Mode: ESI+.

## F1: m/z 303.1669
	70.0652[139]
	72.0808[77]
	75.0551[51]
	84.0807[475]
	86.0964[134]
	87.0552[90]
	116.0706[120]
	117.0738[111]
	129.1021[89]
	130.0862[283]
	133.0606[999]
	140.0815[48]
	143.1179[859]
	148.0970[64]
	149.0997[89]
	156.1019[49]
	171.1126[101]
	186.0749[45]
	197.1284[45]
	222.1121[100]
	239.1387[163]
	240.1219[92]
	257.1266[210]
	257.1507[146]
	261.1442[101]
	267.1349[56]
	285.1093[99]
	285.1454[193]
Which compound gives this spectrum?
C12H23N4O5+; most likely C12H22N4O5 as [M+H]+. No structure assigned. Retention 407 s.
Fragment ions: 70.0652 C4H8N+; 72.0808 C4H10N+; 75.0551 C2H7N2O+; 84.0807 C5H10N+; 86.0964 C5H12N+; 87.0552 C3H7N2O+; 116.0706 C5H10NO2+ (C7H13N3O3 lost); 129.1021 C6H13N2O+ (C6H10N2O4 lost); 130.0862 C6H12NO2+ (C6H11N3O3 lost); 133.0606 C4H9N2O3+ (C8H14N2O2 lost); 140.0815 C6H10N3O+ (C6H13NO4 lost); 143.1179 C7H15N2O+ (C5H8N2O4 lost); 148.0970 C6H14NO3+ (C6H9N3O2 lost); 156.1019 C8H14NO2+ (C4H9N3O3 lost); 171.1126 C8H15N2O2+ (C4H8N2O3 lost); 186.0749 C8H12NO4+ (C4H11N3O lost); 197.1284 C10H17N2O2+ (C2H6N2O3 lost); 261.1442 C11H21N2O5+ (CH2N2 lost)

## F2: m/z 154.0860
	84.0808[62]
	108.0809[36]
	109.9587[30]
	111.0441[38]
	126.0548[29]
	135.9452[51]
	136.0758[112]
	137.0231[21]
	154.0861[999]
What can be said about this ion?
C8H12NO2+; most likely C8H11NO2 as [M+H]+. No structure assigned. Retention 391 s.
Structure candidates for C8H11NO2 [M+H]+, most likely first: 4-Deoxypyridoxine, Cc1ncc(CO)c(C)c1O: 0.35; none of these: 0.65
Fragment ions: 84.0808 C5H10N+ (C3H2O2 lost); 108.0809 C7H10N+ (CH2O2 lost); 111.0441 C6H7O2+ (C2H5N lost); 126.0548 C6H8NO2+ (C2H4 lost); 136.0758 C8H10NO+ (H2O lost); 154.0861 C8H12NO2+ (precursor)

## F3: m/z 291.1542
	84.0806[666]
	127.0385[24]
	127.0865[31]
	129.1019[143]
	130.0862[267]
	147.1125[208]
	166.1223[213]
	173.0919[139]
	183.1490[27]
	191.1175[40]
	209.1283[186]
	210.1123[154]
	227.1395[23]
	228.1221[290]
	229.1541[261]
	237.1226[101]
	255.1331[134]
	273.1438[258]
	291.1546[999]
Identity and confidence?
C12H23N2O6+; most likely C12H22N2O6 as [M+H]+. No structure assigned. Retention 340 s.
Structure candidates for C12H22N2O6 [M+H]+, most likely first: CC(O)(CC(=O)O)CC(=O)NCCCCC(N)C(=O)O (in silico): 0.16; CC(O)(CC(=O)O)CC(=O)NC(CCCCN)C(=O)O: 0.10; none of these: 0.74
Fragment ions: 84.0806 C5H10N+; 127.0865 C6H11N2O+ (C6H12O5 lost); 129.1019 C6H13N2O+ (C6H10O5 lost); 130.0862 C6H12NO2+ (C6H11NO4 lost); 147.1125 C6H15N2O2+ (C6H8O4 lost); 166.1223 C10H16NO+ (C2H7NO5 lost); 173.0919 C7H13N2O3+ (C5H10O3 lost); 183.1490 C10H19N2O+ (C2H4O5 lost); 191.1175 C11H15N2O+ (CH8O5 lost); 209.1283 C11H17N2O2+ (CH6O4 lost); 210.1123 C11H16NO3+ (CH7NO3 lost); 228.1221 C11H18NO4+ (CH5NO2 lost); 229.1541 C11H21N2O3+ (CH2O3 lost); 237.1226 C12H17N2O3+ (3 H2O lost); 255.1331 C12H19N2O4+ (2 H2O lost); 273.1438 C12H21N2O5+ (H2O lost); 291.1546 C12H23N2O6+ (precursor)

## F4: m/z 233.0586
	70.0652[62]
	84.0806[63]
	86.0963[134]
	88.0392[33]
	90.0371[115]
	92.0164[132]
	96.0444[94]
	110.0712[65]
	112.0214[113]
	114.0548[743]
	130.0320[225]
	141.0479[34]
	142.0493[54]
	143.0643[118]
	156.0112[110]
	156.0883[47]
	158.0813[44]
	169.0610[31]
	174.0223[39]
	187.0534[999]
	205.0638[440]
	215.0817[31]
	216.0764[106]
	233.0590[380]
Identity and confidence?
Composition C8H13N2O4S+; not identified further. Class: Carboxylic acids and derivatives. Retention 403 s.
Fragment ions: 70.0652 C4H8N+ (C4H5NO4S lost); 84.0806 C5H10N+ (C3H3NO4S lost); 86.0963 C5H12N+ (C3HNO4S lost); 90.0371 C3H8NS+ (C5H5NO4 lost); 92.0164 C2H6NOS+ (C6H7NO3 lost); 96.0444 C5H6NO+ (C3H7NO3S lost); 112.0214 C5H6NS+ (C3H7NO4 lost); 114.0548 C5H8NO2+ (C3H5NO2S lost); 130.0320 C5H8NOS+ (C3H5NO3 lost); 142.0493 C6H8NO3+ (C2H5NOS lost); 143.0643 C6H11N2S+ (C2H2O4 lost); 156.0112 C6H6NO2S+ (C2H7NO2 lost); 158.0813 C7H12NO3+ (CHNOS lost); 187.0534 C7H11N2O2S+ (CH2O2 lost); 205.0638 C7H13N2O3S+ (CO lost); 233.0590 C8H13N2O4S+ (precursor)

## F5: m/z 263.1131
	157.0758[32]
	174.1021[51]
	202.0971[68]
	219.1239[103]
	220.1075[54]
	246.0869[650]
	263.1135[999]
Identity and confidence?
C12H15N4O3+; most likely C12H14N4O3 as [M+H]+. No structure assigned. Retention 402 s.
Fragment ions: 157.0758 C10H9N2+ (C2H6N2O3 lost); 174.1021 C10H12N3+ (C2H3NO3 lost); 202.0971 C11H12N3O+ (CH3NO2 lost); 219.1239 C11H15N4O+ (CO2 lost); 220.1075 C11H14N3O2+ (HNCO lost); 246.0869 C12H12N3O3+ (NH3 lost); 263.1135 C12H15N4O3+ (precursor)

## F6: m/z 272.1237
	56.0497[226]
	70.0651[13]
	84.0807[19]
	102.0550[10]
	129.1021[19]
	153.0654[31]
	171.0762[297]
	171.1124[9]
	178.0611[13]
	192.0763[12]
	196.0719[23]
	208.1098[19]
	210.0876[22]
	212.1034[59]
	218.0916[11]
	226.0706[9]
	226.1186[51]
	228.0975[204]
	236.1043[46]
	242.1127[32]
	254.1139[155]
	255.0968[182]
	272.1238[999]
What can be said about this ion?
Composition C11H18N3O5+; not identified further. Class: Carboxylic acids and derivatives. Retention 405 s.
Fragment ions: 56.0497 C3H6N+; 70.0651 C4H8N+; 84.0807 C5H10N+ (C6H8N2O5 lost); 129.1021 C6H13N2O+ (C5H5NO4 lost); 153.0654 C7H9N2O2+ (C4H9NO3 lost); 171.0762 C7H11N2O3+ (C4H7NO2 lost); 178.0611 C8H8N3O2+ (C3H10O3 lost); 192.0763 C9H10N3O2+ (C2H8O3 lost); 196.0719 C8H10N3O3+ (C3H8O2 lost); 210.0876 C9H12N3O3+ (C2H6O2 lost); 212.1034 C9H14N3O3+ (C2H4O2 lost); 226.1186 C10H16N3O3+ (CH2O2 lost); 228.0975 C9H14N3O4+ (C2H4O lost); 242.1127 C10H16N3O4+ (CH2O lost); 254.1139 C11H16N3O4+ (H2O lost); 255.0968 C11H15N2O5+ (NH3 lost); 272.1238 C11H18N3O5+ (precursor)

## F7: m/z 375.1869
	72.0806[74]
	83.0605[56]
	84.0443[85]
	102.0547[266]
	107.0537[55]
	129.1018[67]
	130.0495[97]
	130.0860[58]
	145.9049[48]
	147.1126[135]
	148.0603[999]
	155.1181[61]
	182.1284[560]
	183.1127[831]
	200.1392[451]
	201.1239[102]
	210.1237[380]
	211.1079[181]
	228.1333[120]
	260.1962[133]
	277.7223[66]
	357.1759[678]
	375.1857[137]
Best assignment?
C15H27N4O7+; most likely C15H26N4O7 as [M+H]+. No structure assigned. Retention 378 s.
Structure candidates for C15H26N4O7 [M+H]+, most likely first: Gln-Val-Glu, CC(C)C(NC(=O)C(N)CCC(N)=O)C(=O)NC(CCC(=O)O)C(=O)O: 0.44; none of these: 0.56
Fragment ions: 72.0806 C4H10N+; 83.0605 C4H7N2+; 84.0443 C4H6NO+; 102.0547 C4H8NO2+; 129.1018 C6H13N2O+; 130.0495 C5H8NO3+; 130.0860 C6H12NO2+; 147.1126 C6H15N2O2+; 148.0603 C5H10NO4+; 155.1181 C8H15N2O+; 182.1284 C9H16N3O+ (C6H11NO6 lost); 183.1127 C9H15N2O2+ (C6H12N2O5 lost); 200.1392 C9H18N3O2+ (C6H9NO5 lost); 201.1239 C9H17N2O3+ (C6H10N2O4 lost); 210.1237 C10H16N3O2+ (C5H11NO5 lost); 211.1079 C10H15N2O3+ (C5H12N2O4 lost); 228.1333 C10H18N3O3+ (C5H9NO4 lost); 260.1962 C12H26N3O3+ (C3HNO4 lost); 357.1759 C15H25N4O6+ (H2O lost); 375.1857 C15H27N4O7+ (precursor)

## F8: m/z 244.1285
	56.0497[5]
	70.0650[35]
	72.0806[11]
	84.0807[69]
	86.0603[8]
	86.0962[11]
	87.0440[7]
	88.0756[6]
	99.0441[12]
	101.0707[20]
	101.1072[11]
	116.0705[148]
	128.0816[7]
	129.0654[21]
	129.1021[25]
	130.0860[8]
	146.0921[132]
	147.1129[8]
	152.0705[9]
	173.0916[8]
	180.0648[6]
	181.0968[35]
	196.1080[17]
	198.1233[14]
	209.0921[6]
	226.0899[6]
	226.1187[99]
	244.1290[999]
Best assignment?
C10H18N3O4+; most likely C10H17N3O4 as [M+H]+. No structure assigned. Retention 404 s.
Fragment ions: 70.0650 C4H8N+ (C6H10N2O4 lost); 72.0806 C4H10N+ (C6H8N2O4 lost); 84.0807 C5H10N+ (C5H8N2O4 lost); 86.0603 C4H8NO+ (C6H10N2O3 lost); 86.0962 C5H12N+ (C5H6N2O4 lost); 87.0440 C4H7O2+ (C6H11N3O2 lost); 99.0441 C5H7O2+ (C5H11N3O2 lost); 101.0707 C4H9N2O+ (C6H9NO3 lost); 101.1072 C5H13N2+ (C5H5NO4 lost); 116.0705 C5H10NO2+ (C5H8N2O2 lost); 128.0816 C5H10N3O+ (C5H8O3 lost); 129.0654 C5H9N2O2+ (C5H9NO2 lost); 129.1021 C6H13N2O+ (C4H5NO3 lost); 130.0860 C6H12NO2+ (C4H6N2O2 lost); 146.0921 C5H12N3O2+ (C5H6O2 lost); 147.1129 C6H15N2O2+ (C4H3NO2 lost); 152.0705 C8H10NO2+ (C2H8N2O2 lost); 173.0916 C7H13N2O3+ (C3H5NO lost); 180.0648 C9H10NO3+ (CH8N2O lost); 181.0968 C9H13N2O2+ (CH5NO2 lost); 196.1080 C9H14N3O2+ (CH4O2 lost); 198.1233 C9H16N3O2+ (CH2O2 lost); 226.1187 C10H16N3O3+ (H2O lost); 244.1290 C10H18N3O4+ (precursor)

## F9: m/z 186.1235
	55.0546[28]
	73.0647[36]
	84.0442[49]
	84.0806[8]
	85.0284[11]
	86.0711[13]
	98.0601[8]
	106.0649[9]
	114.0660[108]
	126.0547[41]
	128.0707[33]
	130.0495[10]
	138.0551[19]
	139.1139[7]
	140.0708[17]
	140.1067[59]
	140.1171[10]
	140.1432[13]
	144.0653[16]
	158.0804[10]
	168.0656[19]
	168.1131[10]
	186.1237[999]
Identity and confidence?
Composition C8H16N3O2+; not identified further. Retention 322 s.
Fragment ions: 55.0546 C4H7+ (C4H9N3O2 lost); 73.0647 C4H9O+ (C4H7N3O lost); 84.0442 C4H6NO+ (C4H10N2O lost); 84.0806 C5H10N+ (C3H6N2O2 lost); 85.0284 C4H5O2+ (C4H11N3 lost); 86.0711 C3H8N3+ (C5H8O2 lost); 98.0601 C5H8NO+ (C3H8N2O lost); 106.0649 C7H8N+ (CH8N2O2 lost); 114.0660 C4H8N3O+ (C4H8O lost); 126.0547 C6H8NO2+ (C2H8N2 lost); 128.0707 C6H10NO2+ (C2H6N2 lost); 140.0708 C7H10NO2+ (CH6N2 lost); 140.1171 C7H14N3+ (CH2O2 lost); 168.1131 C8H14N3O+ (H2O lost); 186.1237 C8H16N3O2+ (precursor)

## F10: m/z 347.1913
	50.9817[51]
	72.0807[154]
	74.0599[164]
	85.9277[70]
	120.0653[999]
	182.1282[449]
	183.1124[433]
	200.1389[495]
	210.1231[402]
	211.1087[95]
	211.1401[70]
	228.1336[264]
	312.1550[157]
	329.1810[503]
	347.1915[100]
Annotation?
C14H27N4O6+; most likely C14H26N4O6 as [M+H]+. No structure assigned. Retention 360 s.
Structure candidates for C14H26N4O6 [M+H]+, most likely first: Gln-Val-Thr, CC(C)C(NC(=O)C(N)CCC(N)=O)C(=O)NC(C(=O)O)C(C)O: 0.44; none of these: 0.56
Fragment ions: 72.0807 C4H10N+; 74.0599 C3H8NO+; 120.0653 C4H10NO3+; 182.1282 C9H16N3O+ (C5H11NO5 lost); 183.1124 C9H15N2O2+ (C5H12N2O4 lost); 200.1389 C9H18N3O2+ (C5H9NO4 lost); 210.1231 C10H16N3O2+ (C4H11NO4 lost); 211.1401 C6H19N4O4+ (C8H8O2 lost); 228.1336 C10H18N3O3+ (C4H9NO3 lost); 312.1550 C14H22N3O5+ (H2O + NH3 lost); 329.1810 C14H25N4O5+ (H2O lost); 347.1915 C14H27N4O6+ (precursor)

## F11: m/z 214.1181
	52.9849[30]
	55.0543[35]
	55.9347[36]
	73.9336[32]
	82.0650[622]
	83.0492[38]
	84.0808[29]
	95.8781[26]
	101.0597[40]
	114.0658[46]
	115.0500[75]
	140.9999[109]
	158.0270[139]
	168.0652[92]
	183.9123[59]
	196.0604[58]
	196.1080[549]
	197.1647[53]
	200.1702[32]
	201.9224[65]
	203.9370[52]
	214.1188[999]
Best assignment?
Composition C9H16N3O3+; not identified further. Retention 323 s.
Fragment ions: 55.0543 C4H7+ (C5H9N3O3 lost); 82.0650 C5H8N+ (C4H8N2O3 lost); 83.0492 C5H7O+ (C4H9N3O2 lost); 84.0808 C5H10N+ (C4H6N2O3 lost); 101.0597 C5H9O2+ (C4H7N3O lost); 114.0658 C4H8N3O+ (C5H8O2 lost); 115.0500 C4H7N2O2+ (C5H9NO lost); 168.0652 C8H10NO3+ (CH6N2 lost); 196.1080 C9H14N3O2+ (H2O lost); 214.1188 C9H16N3O3+ (precursor)

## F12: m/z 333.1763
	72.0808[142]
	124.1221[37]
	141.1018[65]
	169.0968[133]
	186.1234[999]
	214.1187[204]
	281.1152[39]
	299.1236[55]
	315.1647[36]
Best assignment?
C13H25N4O6+; most likely C13H24N4O6 as [M+H]+. No structure assigned. Class: Polypeptides. Retention 348 s.
Structure candidates for C13H24N4O6 [M+H]+, most likely first: Asn-Val-Thr, CC(C)C(NC(=O)C(N)CC(N)=O)C(=O)NC(C(=O)O)C(C)O: 0.44; none of these: 0.56
Fragment ions: 72.0808 C4H10N+; 141.1018 C7H13N2O+ (C6H12N2O5 lost); 169.0968 C8H13N2O2+ (C5H12N2O4 lost); 186.1234 C8H16N3O2+ (C5H9NO4 lost); 214.1187 C9H16N3O3+ (C4H9NO3 lost)

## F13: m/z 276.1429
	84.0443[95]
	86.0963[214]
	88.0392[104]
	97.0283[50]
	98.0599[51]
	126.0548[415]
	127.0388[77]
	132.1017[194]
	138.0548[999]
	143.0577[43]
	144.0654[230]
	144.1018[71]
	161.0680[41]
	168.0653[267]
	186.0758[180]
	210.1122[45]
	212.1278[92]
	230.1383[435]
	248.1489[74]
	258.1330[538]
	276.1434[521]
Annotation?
Composition C12H22NO6+; not identified further. Class: Carboxylic acids and derivatives. Retention 406 s.
Fragment ions: 84.0443 C4H6NO+ (C8H16O5 lost); 86.0963 C5H12N+ (C7H10O6 lost); 88.0392 C3H6NO2+ (C9H16O4 lost); 97.0283 C5H5O2+ (C7H17NO4 lost); 98.0599 C5H8NO+ (C7H14O5 lost); 126.0548 C6H8NO2+ (C6H14O4 lost); 127.0388 C6H7O3+ (C6H15NO3 lost); 132.1017 C6H14NO2+ (C6H8O4 lost); 138.0548 C7H8NO2+ (C5H14O4 lost); 144.0654 C6H10NO3+ (C6H12O3 lost); 144.1018 C7H14NO2+ (C5H8O4 lost); 186.0758 C8H12NO4+ (C4H10O2 lost); 210.1122 C11H16NO3+ (CH6O3 lost); 212.1278 C11H18NO3+ (CH2O2 + H2O lost); 230.1383 C11H20NO4+ (CH2O2 lost); 248.1489 C11H22NO5+ (CO lost); 258.1330 C12H20NO5+ (H2O lost); 276.1434 C12H22NO6+ (precursor)

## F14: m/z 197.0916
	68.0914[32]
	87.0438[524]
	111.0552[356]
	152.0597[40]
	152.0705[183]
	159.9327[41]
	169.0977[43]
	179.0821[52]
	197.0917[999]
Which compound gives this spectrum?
Composition C9H13N2O3+; not identified further. Retention 333 s.
Fragment ions: 87.0438 C4H7O2+ (C5H6N2O lost); 111.0552 C5H7N2O+ (C4H6O2 lost); 152.0705 C8H10NO2+ (CH3NO lost); 169.0977 C8H13N2O2+ (CO lost); 179.0821 C9H11N2O2+ (H2O lost); 197.0917 C9H13N2O3+ (precursor)

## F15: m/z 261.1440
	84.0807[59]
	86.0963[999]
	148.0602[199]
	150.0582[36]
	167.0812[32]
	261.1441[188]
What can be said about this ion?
C11H20N2O5, [M+H]+: Leu-Glu or an isomer (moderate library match). CC(C)CC(N)C(=O)NC(CCC(=O)O)C(=O)O The spectrum does not separate it from Isoleucylglutamate (CCC(C)C(N)C(=O)NC(CCC(=O)O)C(=O)O). Belongs to Carboxylic acids and derivatives. Retention 406 s.
Fragment ions: 84.0807 C5H10N+ (C6H11NO5 lost); 86.0963 C5H12N+ (C6H9NO5 lost); 148.0602 C5H10NO4+ (C6H11NO lost); 261.1441 C11H21N2O5+ (precursor)

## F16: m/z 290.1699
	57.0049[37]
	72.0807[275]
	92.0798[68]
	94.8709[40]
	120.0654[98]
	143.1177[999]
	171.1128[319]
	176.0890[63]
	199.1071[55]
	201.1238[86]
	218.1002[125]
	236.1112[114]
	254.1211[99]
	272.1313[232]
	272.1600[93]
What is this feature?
C12H24N3O5+; most likely C12H23N3O5 as [M+H]+. No structure assigned. Retention 384 s.
Fragment ions: 72.0807 C4H10N+; 120.0654 C4H10NO3+ (C8H14N2O2 lost); 143.1177 C7H15N2O+ (C5H9NO4 lost); 171.1128 C8H15N2O2+ (C4H9NO3 lost); 199.1071 C9H15N2O3+ (C3H9NO2 lost); 201.1238 C9H17N2O3+ (C3H7NO2 lost); 272.1600 C12H22N3O4+ (H2O lost)

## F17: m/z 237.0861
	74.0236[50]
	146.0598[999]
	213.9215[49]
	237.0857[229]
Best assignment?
Composition C11H13N2O4+; not identified further. Retention 379 s.
Structure candidates for C11H12N2O4 [M+H]+, most likely first: 3-(3-hydroxy-2-oxo-2,3-dihydro-1H-indol-3-yl)-alanine, NC(CC1(O)C(=O)Nc2ccccc21)C(=O)O: 0.22; O=C(O)C(Cc1c[nH]c2ccc(O)cc12)NO: 0.06; Formylkynurenine, NC(CC(=O)c1ccccc1NC=O)C(=O)O: 0.04; none of these: 0.68
Fragment ions: 74.0236 C2H4NO2+ (C9H9NO2 lost); 146.0598 C9H8NO+ (C2H5NO3 lost); 237.0857 C11H13N2O4+ (precursor)

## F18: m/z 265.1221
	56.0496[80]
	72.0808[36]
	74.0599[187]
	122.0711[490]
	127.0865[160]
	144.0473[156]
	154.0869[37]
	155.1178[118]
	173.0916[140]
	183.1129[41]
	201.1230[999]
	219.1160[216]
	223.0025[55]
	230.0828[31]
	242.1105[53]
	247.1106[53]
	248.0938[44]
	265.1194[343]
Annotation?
C10H21N2O4S+; most likely C10H20N2O4S as [M+H]+. No structure assigned. Class: Carboxylic acids and derivatives. Retention 374 s.
Structure candidates for C10H20N2O4S [M+H]+, most likely first: CC(C)C(NC(=O)C(N)CCS(C)=O)C(=O)O (in silico): 0.19; none of these: 0.81
Fragment ions: 56.0496 C3H6N+; 74.0599 C3H8NO+ (C7H13NO3S lost); 127.0865 C6H11N2O+ (C4H10O3S lost); 144.0473 C6H10NOS+ (C4H11NO3 lost); 155.1178 C8H15N2O+ (C2H6O3S lost); 173.0916 C7H13N2O3+ (C3H8OS lost); 183.1129 C9H15N2O2+ (CH6O2S lost); 201.1230 C9H17N2O3+ (CH4OS lost); 219.1160 C9H19N2O2S+ (CH2O2 lost); 247.1106 C10H19N2O3S+ (H2O lost); 248.0938 C10H18NO4S+ (NH3 lost); 265.1194 C10H21N2O4S+ (precursor)

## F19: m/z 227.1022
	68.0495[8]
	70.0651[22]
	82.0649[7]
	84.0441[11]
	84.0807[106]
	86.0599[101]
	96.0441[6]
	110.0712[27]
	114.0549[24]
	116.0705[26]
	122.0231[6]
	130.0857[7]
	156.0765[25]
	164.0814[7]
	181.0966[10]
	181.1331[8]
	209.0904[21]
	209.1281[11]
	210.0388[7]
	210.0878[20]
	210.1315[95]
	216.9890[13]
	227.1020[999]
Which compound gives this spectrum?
C10H15N2O4+; most likely C10H14N2O4 as [M+H]+. No structure assigned. Retention 403 s.
Structure candidates for C10H14N2O4 [M+H]+, most likely first: Carbidopa, CC(Cc1ccc(O)c(O)c1)(NN)C(=O)O: 0.43; none of these: 0.57
Fragment ions: 68.0495 C4H6N+ (C6H9NO4 lost); 70.0651 C4H8N+ (C6H7NO4 lost); 82.0649 C5H8N+ (C5H7NO4 lost); 84.0441 C4H6NO+ (C6H9NO3 lost); 84.0807 C5H10N+ (C5H5NO4 lost); 86.0599 C4H8NO+ (C6H7NO3 lost); 96.0441 C5H6NO+ (C5H9NO3 lost); 114.0549 C5H8NO2+ (C5H7NO2 lost); 116.0705 C5H10NO2+ (C5H5NO2 lost); 122.0231 C6H4NO2+ (C4H11NO2 lost); 130.0857 C6H12NO2+ (C4H3NO2 lost); 181.0966 C9H13N2O2+ (CH2O2 lost); 227.1020 C10H15N2O4+ (precursor)

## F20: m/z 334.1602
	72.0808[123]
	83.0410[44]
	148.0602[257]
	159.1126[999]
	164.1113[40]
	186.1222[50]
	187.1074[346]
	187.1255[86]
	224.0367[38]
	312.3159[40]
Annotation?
C13H24N3O7+; most likely C13H23N3O7 as [M+H]+. No structure assigned. Class: Polypeptides. Retention 347 s.
Structure candidates for C13H23N3O7 [M+H]+, most likely first: Ser-Val-Glu, CC(C)C(NC(=O)C(N)CO)C(=O)NC(CCC(=O)O)C(=O)O: 0.53; Val-Ser-Glu, CC(C)C(N)C(=O)NC(CO)C(=O)NC(CCC(=O)O)C(=O)O: 0.03; none of these: 0.44
Fragment ions: 72.0808 C4H10N+; 148.0602 C5H10NO4+ (C8H14N2O3 lost); 159.1126 C7H15N2O2+ (C6H9NO5 lost); 187.1074 C8H15N2O3+ (C5H9NO4 lost)

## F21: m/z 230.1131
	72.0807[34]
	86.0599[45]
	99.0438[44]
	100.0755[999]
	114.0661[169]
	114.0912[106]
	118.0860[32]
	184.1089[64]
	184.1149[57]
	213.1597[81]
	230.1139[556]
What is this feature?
Composition C9H16N3O4+; not identified further. Retention 328 s.
Fragment ions: 86.0599 C4H8NO+ (C5H8N2O3 lost); 99.0438 C5H7O2+ (C4H9N3O2 lost); 100.0755 C5H10NO+ (C4H6N2O3 lost); 114.0661 C4H8N3O+ (C5H8O3 lost); 114.0912 C6H12NO+ (C3H4N2O3 lost); 230.1139 C9H16N3O4+ (precursor)

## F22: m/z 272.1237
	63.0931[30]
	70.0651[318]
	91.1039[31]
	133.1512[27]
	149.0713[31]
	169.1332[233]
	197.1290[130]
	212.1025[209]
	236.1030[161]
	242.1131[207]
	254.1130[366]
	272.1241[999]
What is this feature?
C11H18N3O5+; most likely C11H17N3O5 as [M+H]+. No structure assigned. Retention 362 s.
Structure candidates for C11H17N3O5 [M+H]+, most likely first: CC1CC2C(O)N=C(N)NC23C(O)C(=O)OC1C3O: 0.24; none of these: 0.76
Fragment ions: 70.0651 C4H8N+; 149.0713 C8H9N2O+ (C3H9NO4 lost); 169.1332 C9H17N2O+ (C2HNO4 lost); 197.1290 C10H17N2O2+ (CHNO3 lost); 212.1025 C9H14N3O3+ (C2H4O2 lost); 236.1030 C11H14N3O3+ (2 H2O lost); 242.1131 C10H16N3O4+ (CH2O lost); 254.1130 C11H16N3O4+ (H2O lost); 272.1241 C11H18N3O5+ (precursor)

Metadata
Source: Homo sapiens
Treatment: omnivore diet
Method: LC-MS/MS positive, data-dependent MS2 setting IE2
Material: stool
Extract: wet
Data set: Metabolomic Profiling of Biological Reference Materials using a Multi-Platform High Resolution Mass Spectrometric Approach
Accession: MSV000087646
